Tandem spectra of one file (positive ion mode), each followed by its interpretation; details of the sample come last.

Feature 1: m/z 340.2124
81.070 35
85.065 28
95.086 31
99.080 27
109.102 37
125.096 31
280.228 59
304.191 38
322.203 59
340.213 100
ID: Best ion formula, uncertain: C18H30NO5+. Confidence 0.81. tR 5.0 min.
Annotated peaks: 340.213: precursor | 322.203: C18H28NO4+ (H2O lost) | 304.191: C18H26NO3+ (2 H2O lost) | 125.096: C8H13O+ | 109.102: C8H13+ | 99.080: C6H11O+ | 95.086: C7H11+ | 85.065: C5H9O+ | 81.070: C6H9+

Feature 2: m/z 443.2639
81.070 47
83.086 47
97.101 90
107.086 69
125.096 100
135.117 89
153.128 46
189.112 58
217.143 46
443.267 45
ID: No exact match. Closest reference: Sterebin A, CC(=O)C=CC1C(C)(O)C(O)C(O)C2C(C)(C)CCCC21C ([M+H]+ 311.2217), shifted by +132.0423 (+C5H8O4). That gives C23H38O8 ([M+H]+). The link is tentative. tR 5.1 min.
Annotated peaks: 443.267: precursor | 189.112: C9H17O4+ | 135.117: C10H15+ | 125.096: C8H13O+ | 107.086: C8H11+ | 97.101: C7H13+ | 83.086: C6H11+ | 81.070: C6H9+

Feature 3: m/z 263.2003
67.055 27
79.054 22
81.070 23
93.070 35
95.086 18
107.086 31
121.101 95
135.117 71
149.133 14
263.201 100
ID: The ion is C17H27O2+. Class: Fatty Acyls. Confidence 1.00. tR 5.1 min.
Annotated peaks: 263.201: precursor | 149.133: C11H17+ (C6H10O2 lost) | 135.117: C10H15+ (C7H12O2 lost) | 107.086: C8H11+ (C9H16O2 lost) | 95.086: C7H11+ (C10H16O2 lost) | 93.070: C7H9+ (C10H18O2 lost) | 81.070: C6H9+ (C11H18O2 lost) | 79.054: C6H7+ (C11H20O2 lost) | 67.055: C5H7+ (C12H20O2 lost)

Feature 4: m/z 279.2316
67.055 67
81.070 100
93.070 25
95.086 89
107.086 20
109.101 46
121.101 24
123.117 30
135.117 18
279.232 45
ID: The ion is C18H31O2+. Class: Fatty Acyls. Confidence 1.00. tR 5.1 min.
Annotated peaks: 279.232: precursor | 135.117: C10H15+ (C8H16O2 lost) | 123.117: C9H15+ (C9H16O2 lost) | 109.101: C8H13+ (C10H18O2 lost) | 107.086: C8H11+ (C10H20O2 lost) | 95.086: C7H11+ (C11H20O2 lost) | 93.070: C7H9+ (C11H22O2 lost) | 81.070: C6H9+ (C12H22O2 lost) | 67.055: C5H7+

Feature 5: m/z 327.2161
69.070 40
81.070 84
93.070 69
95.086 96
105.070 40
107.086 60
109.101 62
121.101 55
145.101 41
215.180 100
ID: C18H31O5+; most likely C18H30O5 as [M+H]+. No structure assigned. Confidence 0.85. tR 5.1 min.
Annotated peaks: 215.180: C16H23+ (C2H8O5 lost) | 145.101: C11H13+ (C7H18O5 lost) | 109.101: C8H13+ | 107.086: C8H11+ | 105.070: C8H9+ | 95.086: C7H11+ | 93.070: C7H9+ | 81.070: C6H9+ | 69.070: C5H9+

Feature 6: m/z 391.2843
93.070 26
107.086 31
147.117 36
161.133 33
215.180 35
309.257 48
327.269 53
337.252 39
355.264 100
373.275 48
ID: C24H39O4+; most likely C24H38O4 as [M+H]+. No structure assigned. Class: Steroids and steroid derivatives. Confidence 0.93. tR 5.2 min.
Annotated peaks: 373.275: C24H37O3+ (H2O lost) | 355.264: C24H35O2+ (2 H2O lost) | 337.252: C24H33O+ (3 H2O lost) | 327.269: C23H35O+ (CH2O2 + H2O lost) | 309.257: C23H33+ (CH6O4 lost) | 215.180: C16H23+ (C8H16O4 lost) | 161.133: C12H17+ | 147.117: C11H15+ | 107.086: C8H11+ | 93.070: C7H9+
Ranked candidates for C24H38O4 [M+H]+: 20% 12-Ketolithocholic acid, CC(CCC(=O)O)C1CCC2C3CCC4CC(O)CCC4(C)C3CC(=O)C12C | 6% 3beta-Hydroxy-11-oxo-5beta-cholan-24-oic Acid, CC(CCC(=O)O)C1CCC2C3CCC4CC(O)CCC4(C)C3C(=O)CC12C | 6% 3a,7k-chenodeoxy-cholic-acid, CC(CCC(=O)O)C1CCC2C3C(=O)CC4CC(O)CCC4(C)C3CCC12C | 3% 7beta-Hydroxy-12-oxo-5beta-cholan-24-oic Acid, CC(CCC(=O)O)C1CCC2C3C(O)CC4CCCCC4(C)C3CC(=O)C12C | 65% something else

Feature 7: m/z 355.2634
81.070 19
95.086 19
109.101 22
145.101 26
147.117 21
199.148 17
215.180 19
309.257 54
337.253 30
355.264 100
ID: The ion is C24H35O2+. Class: Steroids and steroid derivatives. Confidence 1.00. May be an in-source fragment of scan 6. tR 5.2 min.
Annotated peaks: 355.264: precursor | 337.253: C24H33O+ (H2O lost) | 309.257: C23H33+ (CH2O2 lost) | 215.180: C16H23+ (C8H12O2 lost) | 199.148: C15H19+ (C9H16O2 lost) | 147.117: C11H15+ | 145.101: C11H13+ | 109.101: C8H13+ | 95.086: C7H11+ | 81.070: C6H9+

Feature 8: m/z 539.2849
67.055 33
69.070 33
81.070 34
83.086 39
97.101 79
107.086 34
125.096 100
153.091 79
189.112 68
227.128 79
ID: The ion is C28H43O10+. Confidence 0.93. tR 5.2 min.
Annotated peaks: 227.128: C12H19O4+ | 189.112: C9H17O4+ | 153.091: C9H13O2+ | 125.096: C8H13O+ | 107.086: C8H11+ | 97.101: C7H13+ | 83.086: C6H11+ | 81.070: C6H9+ | 69.070: C5H9+ | 67.055: C5H7+

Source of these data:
Species: Homo sapiens
Acquired on: Q Exactive
Study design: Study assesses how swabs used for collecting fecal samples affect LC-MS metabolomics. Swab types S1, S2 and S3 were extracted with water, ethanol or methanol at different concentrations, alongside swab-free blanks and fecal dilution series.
Swab type: S3
Material: feces
Extract: 90% ethanol
Method: C18 RP-UHPLC Q Exactive positive
Title: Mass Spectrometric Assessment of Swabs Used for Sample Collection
Keywords: Swab, metabolomics, GNPS, feces
Repository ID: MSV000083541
